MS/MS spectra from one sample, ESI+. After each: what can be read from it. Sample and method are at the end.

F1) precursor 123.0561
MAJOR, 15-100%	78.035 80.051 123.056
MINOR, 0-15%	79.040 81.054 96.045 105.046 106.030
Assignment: Ion formula C6H7N2O+; adduct and structure open. Class: Pyridines and derivatives. Elutes at 0.3 min.
Peak assignments: m/z 78.035 C5H4N+ (CH3NO lost) | m/z 80.051 C5H6N+ (HNCO lost) | m/z 96.045 C5H6NO+ (HCN lost) | m/z 123.056 precursor

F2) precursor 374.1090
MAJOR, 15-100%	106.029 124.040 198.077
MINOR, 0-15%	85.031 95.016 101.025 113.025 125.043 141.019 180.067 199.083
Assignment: C15H20NO10+; most likely C15H19NO10 as [M+H]+. No structure assigned. Class: Organooxygen compounds. Elutes at 0.5 min.
Structure candidates for C15H19NO10 [M+H]+, most likely first: O=C(OCC(O)COC1OC(C(=O)O)C(O)C(O)C1O)c1cccnc1 (in silico), p=15% | O=C(OCC(CO)OC1OC(C(=O)O)C(O)C(O)C1O)c1cccnc1 (in silico), p=6% | not listed, p=79%
Peak assignments: m/z 106.029 C6H4NO+ | m/z 113.025 C5H5O3+ | m/z 124.040 C6H6NO2+ | m/z 141.019 C6H5O4+ | m/z 180.067 C9H10NO3+ (C6H10O7 lost) | m/z 198.077 C9H12NO4+ (C6H8O6 lost)

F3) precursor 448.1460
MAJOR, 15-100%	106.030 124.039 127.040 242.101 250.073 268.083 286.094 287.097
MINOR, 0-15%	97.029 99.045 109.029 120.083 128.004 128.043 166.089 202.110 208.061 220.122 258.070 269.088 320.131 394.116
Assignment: C18H26NO12+; most likely C18H25NO12 as [M+H]+. No structure assigned. Elutes at 0.6 min.
Structure candidates for C18H25NO12 [M+H]+, most likely first: O=C(OCC1OC(OC2(CO)OC(CO)C(O)C2O)C(O)C(O)C1O)c1cccnc1 (in silico), p=16% | O=C(OCC1OC(OC2OC(CO)C(O)C(O)C2O)C(O)C(O)C1O)c1cccnc1 (in silico), p=5% | not listed, p=79%
Peak assignments: m/z 97.029 C5H5O2+ | m/z 99.045 C5H7O2+ | m/z 106.030 C6H4NO+ | m/z 109.029 C6H5O2+ | m/z 120.083 C8H10N+ | m/z 127.040 C6H7O3+ | m/z 166.089 C9H12NO2+ | m/z 202.110 C9H16NO4+ | m/z 208.061 C10H10NO4+ | m/z 250.073 C12H12NO5+ (C6H14O7 lost) | m/z 268.083 C12H14NO6+ (C6H12O6 lost) | m/z 286.094 C12H16NO7+ (C6H10O5 lost) | m/z 394.116 C18H20NO9+ (3 H2O lost)

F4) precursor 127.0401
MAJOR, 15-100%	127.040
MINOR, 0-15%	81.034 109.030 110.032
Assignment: Ion formula C6H7O3+; adduct and structure open. Elutes at 0.8 min.
Peak assignments: m/z 81.034 C5H5O+ (CH2O2 lost) | m/z 109.030 C6H5O2+ (H2O lost) | m/z 127.040 precursor

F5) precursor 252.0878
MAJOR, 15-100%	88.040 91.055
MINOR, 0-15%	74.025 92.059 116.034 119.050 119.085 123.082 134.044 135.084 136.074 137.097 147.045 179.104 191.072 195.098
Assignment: Formula C12H13NO5, ion [M+H]+. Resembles Phenylacetylaspartic acid (O=C(O)CC(NC(=O)Cc1ccccc1)C(=O)O) but not peak for peak; possibly an isomer. Elutes at 2.3 min.
Peak assignments: m/z 88.040 C3H6NO2+ (C9H8O3 lost) | m/z 91.055 C7H7+ (C5H7NO5 lost) | m/z 116.034 C4H6NO3+ (C8H8O2 lost)

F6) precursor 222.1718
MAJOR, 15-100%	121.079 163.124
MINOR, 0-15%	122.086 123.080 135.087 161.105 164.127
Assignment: C11H20N5+; most likely C11H19N5 as [M+H]+. No structure assigned. Elutes at 2.3 min.
Peak assignments: m/z 122.086 C7H10N2+• | m/z 163.124 C10H15N2+ (CH5N3 lost)

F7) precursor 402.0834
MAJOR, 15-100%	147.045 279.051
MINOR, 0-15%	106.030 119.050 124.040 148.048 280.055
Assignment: C19H16NO9+; most likely C19H15NO9 as [M+H]+. No structure assigned. Elutes at 2.6 min.
Structure candidates for C19H15NO9 [M+H]+, most likely first: O=C(C=Cc1ccc(O)cc1)OC(C(=O)O)C(OC(=O)c1cccnc1)C(=O)O (in silico), p=21% | not listed, p=79%
Peak assignments: m/z 119.050 C8H7O+ | m/z 124.040 C6H6NO2+ | m/z 147.045 C9H7O2+ | m/z 279.051 C13H11O7+ (C6H5NO2 lost)

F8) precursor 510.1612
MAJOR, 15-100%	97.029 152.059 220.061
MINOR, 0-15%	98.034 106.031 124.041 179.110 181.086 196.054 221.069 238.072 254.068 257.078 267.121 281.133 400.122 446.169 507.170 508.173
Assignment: C23H28NO12+; most likely C23H27NO12 as [M+H]+. No structure assigned. Class: Organooxygen compounds. Elutes at 2.7 min.
Structure candidates for C23H27NO12 [M+H]+, most likely first: O=C(OCC1(O)COC(OC2C(Oc3ccc(O)cc3)OC(CO)C(O)C2O)C1O)c1cccnc1 (in silico), p=22% | not listed, p=78%
Peak assignments: m/z 97.029 C5H5O2+ | m/z 106.031 C6H4NO+ | m/z 124.041 C6H6NO2+ | m/z 220.061 C11H10NO4+ | m/z 238.072 C11H12NO5+ | m/z 254.068 C11H12NO6+ | m/z 281.133 C22H17+

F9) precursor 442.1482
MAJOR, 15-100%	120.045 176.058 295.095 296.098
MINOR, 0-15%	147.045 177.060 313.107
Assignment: folic acid, C19H19N7O6, [M+H]+, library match (level 2). SMILES Nc1nc(=O)c2nc(CNc3ccc(C(=O)NC(CCC(=O)O)C(=O)O)cc3)cnc2[nH]1. Elutes at 2.9 min.
Peak assignments: m/z 120.045 C7H6NO+ | m/z 313.107 C14H13N6O3+ (C5H7NO3 lost)

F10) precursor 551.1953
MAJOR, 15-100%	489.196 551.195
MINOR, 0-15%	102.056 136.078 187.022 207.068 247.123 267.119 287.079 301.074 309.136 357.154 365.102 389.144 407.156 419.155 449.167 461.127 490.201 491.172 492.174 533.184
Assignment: Unassigned. Elutes at 3.1 min.

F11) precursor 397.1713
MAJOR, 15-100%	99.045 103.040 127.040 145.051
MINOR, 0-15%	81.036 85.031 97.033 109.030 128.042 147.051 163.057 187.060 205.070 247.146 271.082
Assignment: C16H29O11+; most likely C16H28O11 as [M+H]+. No structure assigned. Class: Saccharolipids. Elutes at 3.1 min.
Peak assignments: m/z 99.045 C5H7O2+ | m/z 103.040 C4H7O3+ | m/z 109.030 C6H5O2+ | m/z 127.040 C6H7O3+ | m/z 145.051 C6H9O4+

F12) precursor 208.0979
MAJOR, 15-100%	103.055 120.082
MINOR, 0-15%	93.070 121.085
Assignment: [M+H]+, C11H13NO3, CC(=O)NC(Cc1ccccc1)C(=O)O, N-acetylphenylalanine [level 2] Regioisomers cannot be ruled out by MS2. Belongs to Organic acids and derivatives > Carboxylic acids and derivatives. Elutes at 3.4 min.
Peak assignments: m/z 93.070 C7H9+ from *Cc1ccccc1 | m/z 103.055 C8H7+ (C3H7NO3 lost) | m/z 120.082 C8H10N+ phenylalanine immonium

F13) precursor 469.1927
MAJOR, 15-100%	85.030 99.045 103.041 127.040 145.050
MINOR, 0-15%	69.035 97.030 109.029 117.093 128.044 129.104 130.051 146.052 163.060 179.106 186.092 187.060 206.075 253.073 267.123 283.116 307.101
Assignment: C19H33O13+; most likely C19H32O13 as [M+H]+. No structure assigned. Class: Saccharolipids. Elutes at 3.4 min.
Peak assignments: m/z 85.030 C4H5O2+ | m/z 97.030 C5H5O2+ | m/z 99.045 C5H7O2+ | m/z 103.041 C4H7O3+ | m/z 109.029 C6H5O2+ | m/z 117.093 C6H13O2+ | m/z 127.040 C6H7O3+ | m/z 145.050 C6H9O4+ | m/z 163.060 C6H11O5+

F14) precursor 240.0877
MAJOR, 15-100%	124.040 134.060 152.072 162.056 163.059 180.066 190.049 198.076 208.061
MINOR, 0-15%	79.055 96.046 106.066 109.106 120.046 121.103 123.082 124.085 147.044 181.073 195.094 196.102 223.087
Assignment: C11H14NO5+; most likely C11H13NO5 as [M+H]+. No structure assigned. Elutes at 3.5 min.
Peak assignments: m/z 79.055 C6H7+ (C5H7NO5 lost) | m/z 96.046 C5H6NO+ (C6H8O4 lost) | m/z 106.066 C7H8N+ (C4H6O5 lost) | m/z 120.046 C7H6NO+ (C4H8O4 lost) | m/z 121.103 C9H13+ (C2HNO5 lost) | m/z 124.040 C6H6NO2+ (C5H8O3 lost) | m/z 134.060 C8H8NO+ (C3H6O4 lost) | m/z 152.072 C8H10NO2+ (C3H4O3 lost) | m/z 162.056 C9H8NO2+ (C2H6O3 lost) | m/z 180.066 C9H10NO3+ (C2H4O2 lost) | m/z 208.061 C10H10NO4+ (CH4O lost)

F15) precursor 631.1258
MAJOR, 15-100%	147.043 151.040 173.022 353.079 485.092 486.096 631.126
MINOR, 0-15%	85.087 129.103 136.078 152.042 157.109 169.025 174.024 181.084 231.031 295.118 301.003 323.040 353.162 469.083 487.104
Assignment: Not annotated. Elutes at 3.5 min.

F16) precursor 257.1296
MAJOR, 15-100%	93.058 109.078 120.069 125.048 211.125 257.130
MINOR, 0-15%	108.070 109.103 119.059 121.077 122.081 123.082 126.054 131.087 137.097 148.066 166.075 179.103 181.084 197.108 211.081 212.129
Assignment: Ion formula C15H17N2O2+; adduct and structure open. Class: Carboxylic acids and derivatives. Elutes at 3.5 min.
Peak assignments: m/z 93.058 C6H7N+• | m/z 108.070 C6H8N2+• | m/z 109.078 C6H9N2+ (C9H8O2 lost) | m/z 120.069 C7H8N2+• | m/z 121.077 C7H9N2+ (C8H8O2 lost) | m/z 125.048 C6H7NO2+• | m/z 131.087 C10H11+ (C5H6N2O2 lost) | m/z 137.097 C9H13O+ (C6H4N2O lost) | m/z 166.075 C8H10N2O2+• | m/z 197.108 C13H13N2+ (C2H4O2 lost) | m/z 211.125 C14H15N2+ (CH2O2 lost) | m/z 257.130 precursor

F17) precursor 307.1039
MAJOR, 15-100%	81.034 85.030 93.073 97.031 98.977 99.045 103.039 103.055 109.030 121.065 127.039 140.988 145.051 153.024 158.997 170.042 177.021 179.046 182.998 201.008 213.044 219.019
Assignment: Ion formula C12H19O9+; adduct and structure open. Elutes at 3.5 min.
Structure candidates, most likely first: CC(O)(CC(=O)O)CC(=O)OC(=O)CC(C)(O)CC(=O)O as [M+H]+, p=16% | CC(O)(CC(=O)O)CC(=O)OCC1OC(O)C(O)C(O)C1O as [M+H-H2O]+, p=13% | CC(O)(CC(=O)O)CC(=O)OC(C)(CC(=O)O)CC(=O)O as [M+H]+, p=10% | not listed, p=61%
Peak assignments: m/z 81.034 C5H5O+ | m/z 85.030 C4H5O2+ | m/z 99.045 C5H7O2+ | m/z 103.039 C4H7O3+ | m/z 103.055 C8H7+ | m/z 109.030 C6H5O2+ (C6H14O7 lost) | m/z 121.065 C8H9O+ (C4H10O8 lost) | m/z 127.039 C6H7O3+ (C6H12O6 lost) | m/z 145.051 C6H9O4+ (C6H10O5 lost) | m/z 177.021 C9H5O4+ (C3H14O5 lost)

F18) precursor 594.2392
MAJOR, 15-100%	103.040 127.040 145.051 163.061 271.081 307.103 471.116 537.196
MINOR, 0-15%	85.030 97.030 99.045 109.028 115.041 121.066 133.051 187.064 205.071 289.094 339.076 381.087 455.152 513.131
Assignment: C25H40NO15+; most likely C25H36O15 as [M+NH4]+. No structure assigned. Elutes at 3.5 min.
Peak assignments: m/z 85.030 C4H5O2+ | m/z 97.030 C5H5O2+ | m/z 99.045 C5H7O2+ | m/z 103.040 C4H7O3+ | m/z 109.028 C6H5O2+ | m/z 115.041 C5H7O3+ | m/z 121.066 C8H9O+ | m/z 127.040 C6H7O3+ | m/z 133.051 C5H9O4+ | m/z 145.051 C6H9O4+ | m/z 163.061 C6H11O5+ | m/z 187.064 C11H9NO2+• | m/z 205.071 C8H13O6+ | m/z 289.094 C12H17O8+ | m/z 307.103 C12H19O9+

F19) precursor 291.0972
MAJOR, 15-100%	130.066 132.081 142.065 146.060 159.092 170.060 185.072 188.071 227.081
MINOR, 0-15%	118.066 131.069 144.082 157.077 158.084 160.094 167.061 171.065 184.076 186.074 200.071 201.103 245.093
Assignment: Ion formula C14H15N2O5+; adduct and structure open. Class: Carboxylic acids and derivatives. Elutes at 3.6 min.
Peak assignments: m/z 118.066 C8H8N+ (C6H7NO5 lost) | m/z 130.066 C9H8N+ (C5H7NO5 lost) | m/z 132.081 C9H10N+ (C5H5NO5 lost) | m/z 144.082 C10H10N+ (C4H5NO5 lost) | m/z 146.060 C9H8NO+ (C5H7NO4 lost) | m/z 157.077 C10H9N2+ (C4H6O5 lost) | m/z 159.092 C10H11N2+ (C4H4O5 lost) | m/z 167.061 C11H7N2+ (C3H8O5 lost) | m/z 170.060 C11H8NO+ (C3H7NO4 lost) | m/z 184.076 C12H10NO+ (C2H5NO4 lost) | m/z 185.072 C11H9N2O+ (C3H6O4 lost) | m/z 201.103 C12H13N2O+ (C2H2O4 lost) | m/z 227.081 C10H13NO5+• | m/z 245.093 C13H13N2O3+ (CH2O2 lost)

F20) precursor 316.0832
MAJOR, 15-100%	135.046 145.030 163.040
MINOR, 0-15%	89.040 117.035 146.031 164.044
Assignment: Ion formula C16H14NO6+; adduct and structure open. Class: Cinnamic acids and derivatives. Elutes at 4.1 min.
Peak assignments: m/z 117.035 C8H5O+ (C8H9NO5 lost) | m/z 135.046 C8H7O2+ (C8H7NO4 lost) | m/z 145.030 C9H5O2+ (C7H9NO4 lost) | m/z 163.040 C9H7O3+ (C7H7NO3 lost)

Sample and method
Source given for the study: food metagenome
Instrument: maXis
Study design: A reference collection of about 3500 food and beverage samples from the Global FoodOmics Project, analysed by untargeted LC-MS/MS to support a food-specific spectral search tool. The runs are not arranged as a controlled experiment with comparison groups.
Extract: ethanol
Material: food and beverage
Method: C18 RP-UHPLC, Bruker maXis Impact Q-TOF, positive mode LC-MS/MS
Data set: Global Foodomics dataset 3500
Repository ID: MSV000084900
